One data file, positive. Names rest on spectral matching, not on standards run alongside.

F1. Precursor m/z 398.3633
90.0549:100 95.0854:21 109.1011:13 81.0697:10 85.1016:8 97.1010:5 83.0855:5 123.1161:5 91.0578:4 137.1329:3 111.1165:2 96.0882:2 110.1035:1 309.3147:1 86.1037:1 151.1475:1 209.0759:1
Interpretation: Composition C24H48NO3+; not identified further. Likely class: Carboxylic acids and derivatives. Elutes at 580 s.
Peak assignments: 123.1161: C9H15+ | 109.1011: C8H13+ | 97.1010: C7H13+ | 95.0854: C7H11+ | 90.0549: C3H8NO2+ | 85.1016: C6H13+ | 83.0855: C6H11+ | 81.0697: C6H9+

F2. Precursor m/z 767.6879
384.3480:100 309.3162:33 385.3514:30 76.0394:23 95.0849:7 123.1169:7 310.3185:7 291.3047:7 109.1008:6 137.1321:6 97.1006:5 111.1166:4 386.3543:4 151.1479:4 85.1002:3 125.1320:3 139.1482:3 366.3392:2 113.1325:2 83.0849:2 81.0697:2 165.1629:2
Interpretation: Composition C46H91N2O6+; not identified further. Likely class: Carboxylic acids and derivatives. Elutes at 570 s.
Peak assignments: 384.3480: C23H46NO3+ | 291.3047: C21H39+ | 137.1321: C10H17+ | 123.1169: C9H15+ | 111.1166: C8H15+ | 109.1008: C8H13+ | 97.1006: C7H13+ | 95.0849: C7H11+ | 76.0394: C2H6NO2+

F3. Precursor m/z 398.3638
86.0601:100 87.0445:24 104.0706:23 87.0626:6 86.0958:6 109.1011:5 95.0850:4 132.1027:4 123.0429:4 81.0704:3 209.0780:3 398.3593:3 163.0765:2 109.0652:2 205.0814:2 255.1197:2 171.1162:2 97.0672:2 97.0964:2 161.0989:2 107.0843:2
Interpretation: C24H48NO3+; most likely C24H47NO3 as [M+H]+. No structure assigned. Elutes at 559 s.
Peak assignments: 398.3593: C24H48NO3+ precursor | 109.1011: C8H13+ | 104.0706: C4H10NO2+ | 87.0445: C4H7O2+ | 86.0958: C5H12N+ | 86.0601: C4H8NO+
Possible structures for C24H47NO3 [M+H]+ (probability): GABA-C20:0, CCCCCCCCCCCCCCCCCCCC(=O)NCCCC(=O)O (in silico): 0.10 | other: 0.90

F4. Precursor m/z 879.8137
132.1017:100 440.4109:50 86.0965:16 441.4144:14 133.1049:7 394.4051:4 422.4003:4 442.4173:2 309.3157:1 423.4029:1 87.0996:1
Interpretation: Composition C54H107N2O6+; not identified further. Likely class: Carboxylic acids and derivatives. Elutes at 605 s.
Peak assignments: 440.4109: C27H54NO3+ | 394.4051: C26H52NO+ | 132.1017: C6H14NO2+ | 86.0965: C5H12N+
Possible structures for C27H53NO3 [2M+H]+ (probability): 2-(henicosanoylamino)-4-methylpentanoic acid, CCCCCCCCCCCCCCCCCCCCC(=O)NC(CC(C)C)C(=O)O (in silico): 0.19 | 2-(henicosanoylamino)-3-methylpentanoic acid, CCCCCCCCCCCCCCCCCCCCC(=O)NC(C(=O)O)C(C)CC (in silico): 0.03 | other: 0.78

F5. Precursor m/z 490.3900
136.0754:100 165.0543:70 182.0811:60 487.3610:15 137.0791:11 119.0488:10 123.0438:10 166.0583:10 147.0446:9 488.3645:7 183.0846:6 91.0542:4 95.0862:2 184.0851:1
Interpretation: C30H51NO4, [M+H]+, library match (level 2). SMILES CCCCCCCCCCCCCCCCCCCCC(=O)NC(Cc1ccc(O)cc1)C(=O)O Chain, branch and double-bond positions are not determined. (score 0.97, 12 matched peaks). Elutes at 560 s.
Peak assignments: 182.0811: C9H12NO3+ | 165.0543: C9H9O3+ | 147.0446: C9H7O2+ | 136.0754: C8H10NO+ | 119.0488: C8H7O+ | 95.0862: C7H11+ | 91.0542: C7H7+

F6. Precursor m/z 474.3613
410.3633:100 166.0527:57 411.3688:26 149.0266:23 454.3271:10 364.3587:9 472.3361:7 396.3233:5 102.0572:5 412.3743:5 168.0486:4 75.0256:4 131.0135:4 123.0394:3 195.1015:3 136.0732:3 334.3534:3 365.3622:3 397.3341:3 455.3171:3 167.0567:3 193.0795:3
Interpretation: C26H52NO4S+; most likely C26H51NO4S as [M+H]+. No structure assigned. Elutes at 559 s.
Peak assignments: 410.3633: C25H48NO3+ | 166.0527: C5H12NO3S+ | 149.0266: C5H9O3S+ | 75.0256: C3H7S+
Possible structures for C26H51NO4S [M+H]+ (probability): CCCCCCCCCCCCCCCCCCCCC(=O)NC(CCS(C)=O)C(=O)O (in silico): 0.13 | other: 0.87

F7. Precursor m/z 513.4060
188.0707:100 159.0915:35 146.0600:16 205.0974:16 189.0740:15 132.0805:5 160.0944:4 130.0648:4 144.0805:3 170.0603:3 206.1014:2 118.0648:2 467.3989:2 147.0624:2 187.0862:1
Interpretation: Level 2: C32H52N2O3 | [M+H]+ | C(c1c[nH]c2ccccc12)C(NC(=O)CCCCCCCCCCCCCCCCCCCC)C(=O)O Chain isomers are possible. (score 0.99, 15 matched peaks). Elutes at 585 s.
Peak assignments: 467.3989: C31H51N2O+ | 205.0974: C11H13N2O2+ | 188.0707: C11H10NO2+ | 187.0862: C11H11N2O+ | 170.0603: C11H8NO+ | 159.0915: C10H11N2+ | 146.0600: C9H8NO+ | 144.0805: C10H10N+ | 132.0805: C9H10N+ | 130.0648: C9H8N+ | 118.0648: C8H8N+

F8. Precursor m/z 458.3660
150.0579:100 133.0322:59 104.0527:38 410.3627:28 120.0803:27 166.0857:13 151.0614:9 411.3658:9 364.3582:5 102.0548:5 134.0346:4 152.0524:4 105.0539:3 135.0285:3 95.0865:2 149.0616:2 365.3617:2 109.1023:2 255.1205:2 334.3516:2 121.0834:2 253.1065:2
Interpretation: C26H51NO3S, [M+H]+, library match (level 2). SMILES CCCCCCCCCCCCCCCCCCCCC(=O)NC(CCSC)C(=O)O Branching and double-bond position are not determined by this spectrum. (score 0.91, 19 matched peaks). Elutes at 588 s.
Peak assignments: 410.3627: C25H48NO3+ | 364.3582: C24H46NO+ | 152.0524: C8H10NS+ | 150.0579: C5H12NO2S+ | 133.0322: C5H9O2S+ | 104.0527: C4H10NS+ | 102.0548: C4H8NO2+

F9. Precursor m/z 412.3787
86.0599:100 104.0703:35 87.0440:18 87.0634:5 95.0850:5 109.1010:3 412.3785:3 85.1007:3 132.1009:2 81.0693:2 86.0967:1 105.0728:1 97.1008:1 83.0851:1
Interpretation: Composition C25H50NO3+; not identified further. Likely class: Fatty Acyls. Elutes at 573 s.
Peak assignments: 412.3785: C25H50NO3+ precursor | 104.0703: C4H10NO2+ | 95.0850: C7H11+ | 87.0440: C4H7O2+ | 86.0599: C4H8NO+

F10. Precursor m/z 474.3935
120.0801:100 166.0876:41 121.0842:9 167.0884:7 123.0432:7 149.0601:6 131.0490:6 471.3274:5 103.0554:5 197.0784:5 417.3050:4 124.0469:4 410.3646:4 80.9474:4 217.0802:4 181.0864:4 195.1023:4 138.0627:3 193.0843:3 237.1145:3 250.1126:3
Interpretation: Putatively Phe-C21:0 (C30H51NO3, [M+H]+): CCCCCCCCCCCCCCCCCCCCC(=O)NC(Cc1ccccc1)C(=O)O Branching and double-bond position are not determined by this spectrum. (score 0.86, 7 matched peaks). Elutes at 609 s.
Peak assignments: 149.0601: C9H9O2+ | 131.0490: C9H7O+ | 120.0801: C8H10N+

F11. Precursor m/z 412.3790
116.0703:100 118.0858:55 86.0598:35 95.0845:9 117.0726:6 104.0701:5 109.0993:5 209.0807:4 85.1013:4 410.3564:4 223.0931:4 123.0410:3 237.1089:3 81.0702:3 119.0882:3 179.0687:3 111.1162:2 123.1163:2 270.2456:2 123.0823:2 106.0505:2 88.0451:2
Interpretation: C25H50NO3+; most likely C25H49NO3 as [M+H]+. No structure assigned. Likely class: Carboxylic acids and derivatives. Elutes at 581 s.
Peak assignments: 118.0858: C5H12NO2+ | 116.0703: C5H10NO2+ | 104.0701: C4H10NO2+ | 95.0845: C7H11+ | 86.0598: C4H8NO+ | 85.1013: C6H13+
Possible structures for C25H49NO3 [M+H]+ (probability): Val-C20:0, CCCCCCCCCCCCCCCCCCCC(=O)NC(C(=O)O)C(C)C (in silico): 0.11 | other: 0.89

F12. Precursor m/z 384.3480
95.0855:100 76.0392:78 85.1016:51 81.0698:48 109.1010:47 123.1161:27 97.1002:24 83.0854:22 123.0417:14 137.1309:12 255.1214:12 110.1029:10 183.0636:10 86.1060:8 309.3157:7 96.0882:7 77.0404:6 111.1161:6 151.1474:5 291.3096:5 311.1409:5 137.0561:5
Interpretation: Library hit: CCCCCCCCCCCCCCCCCCCCC(=O)NCC(=O)O; C23H45NO3; [M+H]+. The spectrum does not place double bonds or branches. Elutes at 569 s.
Peak assignments: 309.3157: C21H41O+ | 151.1474: C11H19+ | 123.1161: C9H15+ | 111.1161: C8H15+ | 109.1010: C8H13+ | 97.1002: C7H13+ | 95.0855: C7H11+ | 85.1016: C6H13+ | 83.0854: C6H11+ | 81.0698: C6H9+ | 76.0392: C2H6NO2+

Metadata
Instrument: maXis
Preparation in this study: Fatty acids chemically coupled to amines; crude mixtures analysed by LC-MS/MS on a Bruker maXis Q-ToF in positive mode, Kinetex polar C18 column, water/acetonitrile with 0.1% formic acid gradient.
Study design: Crude synthetic mixtures of N-acyl amides, made with fatty acids of different chain lengths and unsaturation, were analysed by LC-MS/MS. The spectra serve as reference standards for reverse metabolomics searches of public datasets. There is no biological comparison.
Run type: standard
Material: synthetic N-acyl amide mixture from C21:0 fatty acid
Method: LC-MS/MS positive mode, maXis Q-ToF
Study: Synthetic mixtures of acyl amides
Repository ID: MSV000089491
